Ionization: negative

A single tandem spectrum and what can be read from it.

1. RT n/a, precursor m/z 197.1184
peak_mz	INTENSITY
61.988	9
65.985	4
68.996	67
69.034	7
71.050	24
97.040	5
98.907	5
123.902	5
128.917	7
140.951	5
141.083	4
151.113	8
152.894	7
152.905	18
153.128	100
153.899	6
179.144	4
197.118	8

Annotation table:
1 (197.1184): Main product ions: 153.128 C10H17O-, 71.050 C4H7O-. The ion is C11H17O3-.
